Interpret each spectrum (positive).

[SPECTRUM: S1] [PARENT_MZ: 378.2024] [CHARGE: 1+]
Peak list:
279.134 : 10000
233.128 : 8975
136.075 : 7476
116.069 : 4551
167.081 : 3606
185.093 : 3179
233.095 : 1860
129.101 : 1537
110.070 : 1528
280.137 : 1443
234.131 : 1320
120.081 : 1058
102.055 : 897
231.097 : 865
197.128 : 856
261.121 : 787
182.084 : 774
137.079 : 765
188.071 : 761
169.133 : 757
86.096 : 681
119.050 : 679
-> C19H28N3O5+; most likely C19H27N3O5 as [M+H]+. No structure assigned. Retention 2.6 min.
Structure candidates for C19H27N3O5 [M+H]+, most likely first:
Val-Pro-Tyr, CC(C)C(N)C(=O)N1CCCC1C(=O)NC(Cc1ccc(O)cc1)C(=O)O, p=53%
not listed, p=47%
Assigned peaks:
86.096 = C5H12N+
102.055 = C4H8NO2+
110.070 = C5H8N3+
116.069 = C5H10NO2+
119.050 = C8H7O+
120.081 = C8H10N+
129.101 = C6H13N2O+
136.075 = C8H10NO+
167.081 = C8H11N2O2+
169.133 = C9H17N2O+
185.093 = C8H13N2O3+
188.071 = C11H10NO2+
197.128 = C10H17N2O2+
231.097 = C9H15N2O5+
233.128 = C13H17N2O2+
261.121 = C14H17N2O3+
279.134 = C14H19N2O4+ loss of C5H9NO

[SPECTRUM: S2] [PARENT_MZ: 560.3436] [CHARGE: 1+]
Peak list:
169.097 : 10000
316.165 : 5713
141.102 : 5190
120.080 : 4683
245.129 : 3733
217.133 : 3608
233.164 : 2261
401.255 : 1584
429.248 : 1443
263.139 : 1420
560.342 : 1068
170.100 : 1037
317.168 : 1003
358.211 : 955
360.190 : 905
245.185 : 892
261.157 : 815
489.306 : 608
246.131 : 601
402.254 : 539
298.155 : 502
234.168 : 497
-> C29H46N5O6+; most likely C29H45N5O6 as [M+H]+. No structure assigned. Retention 4.0 min.
Assigned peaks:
120.080 = C8H10N+
141.102 = C7H13N2O+
169.097 = C8H13N2O2+
217.133 = C13H17N2O+
233.164 = C14H21N2O+
245.129 = C14H17N2O2+
245.185 = C12H25N2O3+
263.139 = C14H19N2O3+
298.155 = C17H20N3O2+
429.248 = C23H33N4O4+
489.306 = C26H41N4O5+ loss of C3H5NO
560.342 = C29H46N5O6+ precursor

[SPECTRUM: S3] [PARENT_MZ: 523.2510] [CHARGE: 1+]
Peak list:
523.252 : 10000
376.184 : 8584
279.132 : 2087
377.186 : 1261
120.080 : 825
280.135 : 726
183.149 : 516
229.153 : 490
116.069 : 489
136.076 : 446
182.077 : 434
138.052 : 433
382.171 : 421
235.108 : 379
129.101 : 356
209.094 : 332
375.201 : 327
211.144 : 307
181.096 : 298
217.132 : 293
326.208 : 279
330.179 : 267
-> C26H36N4NaO6+; most likely C26H36N4O6 as [M+Na]+. No structure assigned. Retention 4.1 min.
Assigned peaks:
120.080 = C8H10N+
129.101 = C6H13N2O+
136.076 = C8H10NO+
382.171 = C19H25N3NaO4+
523.252 = C26H36N4NaO6+ precursor

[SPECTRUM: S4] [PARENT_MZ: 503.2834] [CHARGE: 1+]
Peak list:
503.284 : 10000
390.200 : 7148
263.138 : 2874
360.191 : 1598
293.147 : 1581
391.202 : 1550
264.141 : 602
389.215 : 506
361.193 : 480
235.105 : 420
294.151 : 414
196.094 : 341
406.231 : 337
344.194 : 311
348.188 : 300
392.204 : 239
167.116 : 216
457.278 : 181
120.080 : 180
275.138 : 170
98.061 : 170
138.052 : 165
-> C24H40N4NaO6+; most likely C24H40N4O6 as [M+Na]+. No structure assigned. This ion alone may not settle the call. Retention 4.2 min.

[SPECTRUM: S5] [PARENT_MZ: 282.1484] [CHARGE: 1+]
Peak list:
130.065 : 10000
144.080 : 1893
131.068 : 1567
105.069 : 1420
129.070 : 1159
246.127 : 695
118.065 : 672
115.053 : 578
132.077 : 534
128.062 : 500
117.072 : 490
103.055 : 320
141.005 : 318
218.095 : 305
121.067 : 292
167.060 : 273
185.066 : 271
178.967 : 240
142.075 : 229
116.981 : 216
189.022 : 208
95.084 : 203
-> C18H20NO2+; most likely C18H19NO2 as [M+H]+. No structure assigned. Likely class: Indoles and derivatives. Retention 5.1 min.
Structure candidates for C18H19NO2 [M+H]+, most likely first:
1-(1H-indol-3-yl)-4-phenylbutane-2,3-diol, OC(Cc1ccccc1)C(O)Cc1c[nH]c2ccccc12 (in silico), p=19%
not listed, p=81%
Assigned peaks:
105.069 = C8H9+
115.053 = C9H7+
117.072 = C9H9+
118.065 = C8H8N+
129.070 = C10H9+
130.065 = C9H8N+
144.080 = C10H10N+
246.127 = C18H16N+ loss of 2 H2O

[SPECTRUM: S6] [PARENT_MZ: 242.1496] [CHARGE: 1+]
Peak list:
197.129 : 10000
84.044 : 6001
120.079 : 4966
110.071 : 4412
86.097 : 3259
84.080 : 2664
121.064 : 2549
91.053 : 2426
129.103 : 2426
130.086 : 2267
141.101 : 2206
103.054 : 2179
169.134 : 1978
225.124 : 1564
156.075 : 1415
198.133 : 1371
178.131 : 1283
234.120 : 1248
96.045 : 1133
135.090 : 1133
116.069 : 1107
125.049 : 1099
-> C11H20N3O3+; most likely C11H19N3O3 as [M+H]+. No structure assigned. Retention 2.1 min.
Structure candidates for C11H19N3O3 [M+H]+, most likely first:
CC(C)CC1NC(=O)C(CCC(N)=O)NC1=O, p=37%
3-(5-butan-2-yl-3,6-dioxopiperazin-2-yl)propanamide, CCC(C)C1NC(=O)C(CCC(N)=O)NC1=O (in silico), p=3%
not listed, p=60%
Assigned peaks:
84.044 = C4H6NO+
84.080 = C5H10N+
86.097 = C5H12N+
91.053 = C7H7+
96.045 = C5H6NO+
103.054 = C8H7+
110.071 = C5H8N3+
120.079 = C8H10N+
121.064 = C8H9O+
129.103 = C6H13N2O+
130.086 = C6H12NO2+
141.101 = C7H13N2O+
156.075 = C6H10N3O2+ loss of C5H10O
169.134 = C9H17N2O+ loss of C2H3NO2
197.129 = C10H17N2O2+ loss of CH3NO
225.124 = C11H17N2O3+ loss of NH3

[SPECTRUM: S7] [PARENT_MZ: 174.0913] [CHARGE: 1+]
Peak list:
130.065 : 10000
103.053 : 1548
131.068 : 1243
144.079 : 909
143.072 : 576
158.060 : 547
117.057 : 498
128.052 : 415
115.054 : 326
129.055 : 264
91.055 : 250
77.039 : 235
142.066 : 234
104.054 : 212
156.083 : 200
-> C11H12NO+; most likely C11H11NO as [M+H]+. No structure assigned. Retention 2.0 min.
Assigned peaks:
103.053 = C8H7+ loss of C3H5NO
130.065 = C9H8N+ loss of C2H4O
144.079 = C10H10N+ loss of CH2O
158.060 = C10H8NO+ loss of CH4

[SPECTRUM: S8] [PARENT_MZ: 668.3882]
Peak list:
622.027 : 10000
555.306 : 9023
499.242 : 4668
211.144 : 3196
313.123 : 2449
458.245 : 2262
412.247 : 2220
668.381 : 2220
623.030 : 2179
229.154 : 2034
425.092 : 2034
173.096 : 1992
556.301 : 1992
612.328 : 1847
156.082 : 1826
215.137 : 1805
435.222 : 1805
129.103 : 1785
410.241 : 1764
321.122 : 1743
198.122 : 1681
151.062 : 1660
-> Unknown. Retention 5.0 min.

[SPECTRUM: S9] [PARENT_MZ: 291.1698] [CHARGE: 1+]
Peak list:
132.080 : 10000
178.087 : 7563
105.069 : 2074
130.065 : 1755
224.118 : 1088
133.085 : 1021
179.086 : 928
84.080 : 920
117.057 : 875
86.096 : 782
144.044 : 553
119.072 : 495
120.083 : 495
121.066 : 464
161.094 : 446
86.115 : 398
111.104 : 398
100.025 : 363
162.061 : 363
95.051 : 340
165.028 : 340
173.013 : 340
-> C16H23N2O3+; most likely C16H22N2O3 as [M+H]+. No structure assigned. Likely class: Carboxylic acids and derivatives. Retention 4.2 min.
Structure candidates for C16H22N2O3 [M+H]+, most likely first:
CCC(C)C(N)C(=O)N1Cc2ccccc2CC1C(=O)O, p=16%
CC(C)CC(N)C(=O)N1Cc2ccccc2CC1C(=O)O, p=12%
not listed, p=72%
Assigned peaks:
84.080 = C5H10N+
86.096 = C5H12N+
105.069 = C8H9+
119.072 = C5H11O3+
121.066 = C8H9O+
130.065 = C9H8N+
132.080 = C9H10N+
144.044 = C9H6NO+
161.094 = C6H13N2O3+
178.087 = C10H12NO2+
179.086 = C14H11+

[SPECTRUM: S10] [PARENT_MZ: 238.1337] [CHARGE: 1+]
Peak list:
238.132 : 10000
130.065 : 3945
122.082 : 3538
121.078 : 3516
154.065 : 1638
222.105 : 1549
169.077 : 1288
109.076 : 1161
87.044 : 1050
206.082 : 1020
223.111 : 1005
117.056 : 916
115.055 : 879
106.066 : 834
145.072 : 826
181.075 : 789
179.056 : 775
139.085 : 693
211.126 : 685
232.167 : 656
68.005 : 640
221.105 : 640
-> C15H16N3+; most likely C15H15N3 as [M+H]+. No structure assigned. Retention 4.8 min.
Structure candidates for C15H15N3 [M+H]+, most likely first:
2,7-dimethylacridine-3,6-diamine, Cc1cc2cc3cc(C)c(N)cc3nc2cc1N, p=23%
6-[2-(1H-indol-6-yl)ethyl]pyridin-2-amine, Nc1cccc(CCc2ccc3cc[nH]c3c2)n1, p=8%
2-[(3,6-dimethylpyrazin-2-yl)methyl]-1H-indole, Cc1cnc(C)c(Cc2cc3ccccc3[nH]2)n1, p=4%
not listed, p=65%
Assigned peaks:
106.066 = C7H8N+
109.076 = C6H9N2+
115.055 = C9H7+
121.078 = C7H9N2+
130.065 = C9H8N+
154.065 = C11H8N+ loss of C4H8N2
169.077 = C11H9N2+ loss of C4H7N
181.075 = C12H9N2+ loss of C3H7N
222.105 = C14H12N3+ loss of CH4
238.132 = C15H16N3+ precursor

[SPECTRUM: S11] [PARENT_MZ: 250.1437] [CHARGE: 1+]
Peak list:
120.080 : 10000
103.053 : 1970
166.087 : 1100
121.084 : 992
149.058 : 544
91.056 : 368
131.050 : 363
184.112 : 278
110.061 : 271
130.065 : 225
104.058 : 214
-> Composition C14H20NO3+; not identified further. Likely class: Carboxylic acids and derivatives. Retention 4.5 min.
Assigned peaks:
103.053 = C8H7+
120.080 = C8H10N+
149.058 = C9H9O2+
166.087 = C9H12NO2+ loss of C5H8O

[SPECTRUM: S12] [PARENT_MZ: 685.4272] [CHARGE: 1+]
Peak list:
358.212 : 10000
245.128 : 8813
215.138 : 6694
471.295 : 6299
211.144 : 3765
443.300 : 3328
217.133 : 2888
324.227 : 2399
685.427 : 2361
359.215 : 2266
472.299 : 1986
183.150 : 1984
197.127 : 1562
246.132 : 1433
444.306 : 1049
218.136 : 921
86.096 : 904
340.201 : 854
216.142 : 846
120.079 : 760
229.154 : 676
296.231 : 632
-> C36H57N6O7+; most likely C36H56N6O7 as [M+H]+. No structure assigned. Retention 4.3 min.
Assigned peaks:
86.096 = C5H12N+
120.079 = C8H10N+
183.150 = C10H19N2O+
211.144 = C11H19N2O2+
215.138 = C10H19N2O3+
217.133 = C13H17N2O+
229.154 = C11H21N2O3+
245.128 = C14H17N2O2+
685.427 = C36H57N6O7+ precursor

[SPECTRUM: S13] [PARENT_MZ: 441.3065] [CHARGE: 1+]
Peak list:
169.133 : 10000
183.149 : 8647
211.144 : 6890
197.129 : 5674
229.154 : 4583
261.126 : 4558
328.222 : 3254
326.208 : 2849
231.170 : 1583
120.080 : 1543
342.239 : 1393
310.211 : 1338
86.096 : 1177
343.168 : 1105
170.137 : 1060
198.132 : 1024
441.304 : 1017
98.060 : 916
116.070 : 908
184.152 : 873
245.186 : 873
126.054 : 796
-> C22H41N4O5+; most likely C22H40N4O5 as [M+H]+. No structure assigned. Retention 3.6 min.
Assigned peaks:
86.096 = C5H12N+
98.060 = C5H8NO+
116.070 = C5H10NO2+
120.080 = C8H10N+
126.054 = C6H8NO2+
169.133 = C9H17N2O+
183.149 = C10H19N2O+
197.129 = C10H17N2O2+
211.144 = C11H19N2O2+
229.154 = C11H21N2O3+
231.170 = C11H23N2O3+
245.186 = C12H25N2O3+
310.211 = C16H28N3O3+
328.222 = C16H30N3O4+
342.239 = C17H32N3O4+ loss of C5H9NO
441.304 = C22H41N4O5+ precursor

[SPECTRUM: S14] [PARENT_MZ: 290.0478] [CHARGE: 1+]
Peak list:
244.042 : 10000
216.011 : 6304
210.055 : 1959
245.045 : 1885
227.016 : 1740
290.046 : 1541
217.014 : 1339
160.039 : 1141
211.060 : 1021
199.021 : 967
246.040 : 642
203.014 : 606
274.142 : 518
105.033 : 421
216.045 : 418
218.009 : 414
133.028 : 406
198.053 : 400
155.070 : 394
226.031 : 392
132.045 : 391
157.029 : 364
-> C14H12NO4S+; most likely C14H11NO4S as [M+H]+. No structure assigned. Likely class: Naphthalenes. Retention 4.8 min.
Structure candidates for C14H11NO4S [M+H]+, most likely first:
O=C1C2=C(SCCC(C(=O)O)N2)C(=O)c2ccccc21 (in silico), p=20%
not listed, p=80%
Assigned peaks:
105.033 = C7H5O+
133.028 = C8H5O2+
160.039 = C9H6NO2+
199.021 = C12H7OS+ loss of C2H5NO3
210.055 = C13H8NO2+ loss of CH4O2S
216.011 = C11H6NO2S+ loss of C3H6O2
227.016 = C13H7O2S+ loss of CH5NO2
244.042 = C13H10NO2S+ loss of CH2O2
290.046 = C14H12NO4S+ precursor

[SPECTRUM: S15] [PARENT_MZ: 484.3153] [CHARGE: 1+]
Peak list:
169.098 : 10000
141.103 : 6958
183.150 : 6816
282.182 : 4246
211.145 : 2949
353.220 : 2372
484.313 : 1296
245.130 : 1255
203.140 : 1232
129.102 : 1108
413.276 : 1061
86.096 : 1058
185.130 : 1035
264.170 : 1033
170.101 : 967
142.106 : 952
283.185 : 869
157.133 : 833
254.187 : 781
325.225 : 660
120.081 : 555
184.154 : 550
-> C23H42N5O6+; most likely C23H41N5O6 as [M+H]+. No structure assigned. Likely class: Polypeptides. Retention 3.4 min.
Assigned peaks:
86.096 = C5H12N+
120.081 = C8H10N+
129.102 = C6H13N2O+
141.103 = C7H13N2O+
157.133 = C8H17N2O+
169.098 = C8H13N2O2+
183.150 = C10H19N2O+
185.130 = C9H17N2O2+
203.140 = C9H19N2O3+
211.145 = C11H19N2O2+
245.130 = C14H17N2O2+
254.187 = C13H24N3O2+
282.182 = C14H24N3O3+
413.276 = C20H37N4O5+ loss of C3H5NO
484.313 = C23H42N5O6+ precursor

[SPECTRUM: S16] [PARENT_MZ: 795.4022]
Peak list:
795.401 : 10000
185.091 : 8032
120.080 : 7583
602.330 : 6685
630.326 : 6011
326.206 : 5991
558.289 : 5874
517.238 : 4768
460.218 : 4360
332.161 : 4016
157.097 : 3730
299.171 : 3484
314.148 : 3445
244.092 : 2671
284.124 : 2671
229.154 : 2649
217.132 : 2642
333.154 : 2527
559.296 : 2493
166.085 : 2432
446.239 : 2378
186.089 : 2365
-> No confident match or formula. Retention 4.1 min.

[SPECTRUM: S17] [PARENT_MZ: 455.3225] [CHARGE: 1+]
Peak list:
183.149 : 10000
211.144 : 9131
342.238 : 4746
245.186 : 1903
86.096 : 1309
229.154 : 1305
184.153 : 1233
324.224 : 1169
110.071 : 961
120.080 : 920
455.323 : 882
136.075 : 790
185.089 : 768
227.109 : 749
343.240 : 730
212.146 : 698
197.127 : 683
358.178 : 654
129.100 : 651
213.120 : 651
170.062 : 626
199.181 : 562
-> C23H43N4O5+; most likely C23H42N4O5 as [M+H]+. No structure assigned. Retention 3.9 min.
Assigned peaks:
86.096 = C5H12N+
110.071 = C5H8N3+
120.080 = C8H10N+
170.062 = C11H8NO+
183.149 = C10H19N2O+
197.127 = C10H17N2O2+
199.181 = C11H23N2O+
211.144 = C11H19N2O2+
213.120 = C5H17N4O5+
227.109 = C15H15O2+
229.154 = C11H21N2O3+
245.186 = C12H25N2O3+
342.238 = C17H32N3O4+
455.323 = C23H43N4O5+ precursor

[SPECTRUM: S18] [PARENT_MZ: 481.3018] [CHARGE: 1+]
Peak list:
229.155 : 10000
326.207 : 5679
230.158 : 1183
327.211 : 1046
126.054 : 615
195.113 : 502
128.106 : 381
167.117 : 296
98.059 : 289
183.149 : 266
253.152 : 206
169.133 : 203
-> C24H41N4O6+; most likely C24H40N4O6 as [M+H]+. No structure assigned. Likely class: Polypeptides. Retention 4.1 min.
Structure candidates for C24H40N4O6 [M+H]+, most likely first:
CCC(C)C(NC(=O)C1CCCN1C(=O)C1CCCN1C(=O)C(NC(C)=O)C(C)CC)C(=O)O (in silico), p=12%
CCC(C)C(NC(C)=O)C(=O)N1CCCC1C(=O)N1CCCC1C(=O)NC(CC(C)C)C(=O)O (in silico), p=6%
not listed, p=82%
Assigned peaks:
126.054 = C6H8NO2+
195.113 = C10H15N2O2+
229.155 = C11H21N2O3+
326.207 = C16H28N3O4+

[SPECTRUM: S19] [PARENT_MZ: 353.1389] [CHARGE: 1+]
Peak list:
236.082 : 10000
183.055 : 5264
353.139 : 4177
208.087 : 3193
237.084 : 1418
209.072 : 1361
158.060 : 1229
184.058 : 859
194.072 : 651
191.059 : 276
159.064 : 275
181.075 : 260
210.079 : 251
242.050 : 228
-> C22H17N4O+; most likely C22H16N4O as [M+H]+. No structure assigned. Retention 4.8 min.
Assigned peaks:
158.060 = C10H8NO+
183.055 = C11H7N2O+
194.072 = C12H8N3+
208.087 = C13H10N3+
209.072 = C13H9N2O+
236.082 = C14H10N3O+
353.139 = C22H17N4O+ precursor

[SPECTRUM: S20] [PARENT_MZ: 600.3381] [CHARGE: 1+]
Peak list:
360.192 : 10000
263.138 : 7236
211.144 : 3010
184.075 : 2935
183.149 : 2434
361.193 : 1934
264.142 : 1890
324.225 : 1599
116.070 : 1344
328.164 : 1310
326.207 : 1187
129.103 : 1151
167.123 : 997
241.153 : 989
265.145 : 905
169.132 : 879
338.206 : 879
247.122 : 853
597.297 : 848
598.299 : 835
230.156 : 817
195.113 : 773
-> C31H46N5O7+; most likely C31H45N5O7 as [M+H]+. No structure assigned. Retention 4.3 min.
Assigned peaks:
116.070 = C5H10NO2+
129.103 = C6H13N2O+
183.149 = C10H19N2O+
184.075 = C12H10NO+
195.113 = C10H15N2O2+
211.144 = C11H19N2O2+
230.156 = C15H20NO+
263.138 = C14H19N2O3+

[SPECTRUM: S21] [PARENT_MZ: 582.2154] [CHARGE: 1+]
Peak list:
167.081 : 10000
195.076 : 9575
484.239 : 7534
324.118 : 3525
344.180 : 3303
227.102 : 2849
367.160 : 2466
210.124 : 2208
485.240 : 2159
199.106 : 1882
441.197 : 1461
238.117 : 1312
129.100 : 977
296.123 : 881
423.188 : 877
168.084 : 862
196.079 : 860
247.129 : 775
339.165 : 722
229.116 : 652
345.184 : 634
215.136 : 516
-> C21H37N5O12P+; most likely C21H36N5O12P as [M+H]+. No structure assigned. Retention 2.1 min.
Assigned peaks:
247.129 = C10H19N2O5+
484.239 = C21H34N5O8+ loss of H3PO4

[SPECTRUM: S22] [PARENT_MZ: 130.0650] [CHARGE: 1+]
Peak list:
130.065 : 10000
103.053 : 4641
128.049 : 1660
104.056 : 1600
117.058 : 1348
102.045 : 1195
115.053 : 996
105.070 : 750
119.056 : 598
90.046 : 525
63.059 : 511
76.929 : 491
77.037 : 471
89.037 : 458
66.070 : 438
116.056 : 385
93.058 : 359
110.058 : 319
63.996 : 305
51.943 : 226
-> C9H8N+; most likely C9H7N as [M+H]+. No structure assigned. Retention 2.0 min.
Structure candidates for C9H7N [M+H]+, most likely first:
3-[(1E)-1-Buten-3-yn-1-yl] pyridine, C#CC=Cc1cccnc1, p=5%
Isoquinoline, c1ccc2cnccc2c1, p=5%
Quinoline, c1ccc2ncccc2c1, p=4%
3-Methyleneindolenine, C=C1C=Nc2ccccc21, p=3%
not listed, p=83%
Assigned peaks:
77.037 = C6H5+ loss of C3H3N
89.037 = C7H5+ loss of C2H3N
103.053 = C8H7+ loss of HCN
130.065 = C9H8N+ precursor

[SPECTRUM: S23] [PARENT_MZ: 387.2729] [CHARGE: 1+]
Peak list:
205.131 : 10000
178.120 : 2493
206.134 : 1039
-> Composition C20H36N4NaO2+; not identified further. Retention 3.9 min.
Assigned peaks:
178.120 = C9H17NNaO+

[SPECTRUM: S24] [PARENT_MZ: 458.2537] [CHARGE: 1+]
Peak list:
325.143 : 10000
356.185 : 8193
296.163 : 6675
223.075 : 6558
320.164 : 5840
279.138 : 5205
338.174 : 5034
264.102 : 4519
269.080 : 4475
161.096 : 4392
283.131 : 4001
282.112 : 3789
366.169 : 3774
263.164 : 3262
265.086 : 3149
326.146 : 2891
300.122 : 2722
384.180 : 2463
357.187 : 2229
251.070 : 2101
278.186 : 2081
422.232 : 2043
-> C26H36NO6+; most likely C26H35NO6 as [M+H]+. No structure assigned. Retention 4.7 min.
Assigned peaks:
161.096 = C11H13O+
223.075 = C15H11O2+
251.070 = C16H11O3+
263.164 = C16H23O3+
269.080 = C16H13O4+
279.138 = C19H19O2+
282.112 = C17H16NO3+
283.131 = C18H19O3+
296.163 = C19H22NO2+
300.122 = C17H18NO4+
325.143 = C20H21O4+
338.174 = C21H24NO3+
356.185 = C21H26NO4+
384.180 = C22H26NO5+ loss of C4H10O
422.232 = C26H32NO4+ loss of 2 H2O

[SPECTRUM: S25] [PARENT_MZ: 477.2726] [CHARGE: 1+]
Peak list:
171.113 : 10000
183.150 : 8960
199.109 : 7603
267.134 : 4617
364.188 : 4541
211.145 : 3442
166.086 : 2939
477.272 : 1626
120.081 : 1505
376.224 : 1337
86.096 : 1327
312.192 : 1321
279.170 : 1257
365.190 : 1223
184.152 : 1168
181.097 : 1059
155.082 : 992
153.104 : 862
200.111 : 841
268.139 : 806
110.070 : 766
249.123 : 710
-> C24H37N4O6+; most likely C24H36N4O6 as [M+H]+. No structure assigned. Retention 3.5 min.
Assigned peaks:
86.096 = C5H12N+
110.070 = C5H8N3+
120.081 = C8H10N+
153.104 = C8H13N2O+
155.082 = C7H11N2O2+
166.086 = C9H12NO2+
171.113 = C8H15N2O2+
181.097 = C9H13N2O2+
183.150 = C10H19N2O+
199.109 = C9H15N2O3+
211.145 = C11H19N2O2+
249.123 = C13H17N2O3+
267.134 = C13H19N2O4+
279.170 = C15H23N2O3+
312.192 = C15H26N3O4+
376.224 = C20H30N3O4+
477.272 = C24H37N4O6+ precursor

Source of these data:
Source given for the study: environmental samples
Instrument: maXis
Preparation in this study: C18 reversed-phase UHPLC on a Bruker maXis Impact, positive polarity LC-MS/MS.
Material: bacterial isolate
Setting: cave
Data set: Cave Bacteria Metabolic Profiling
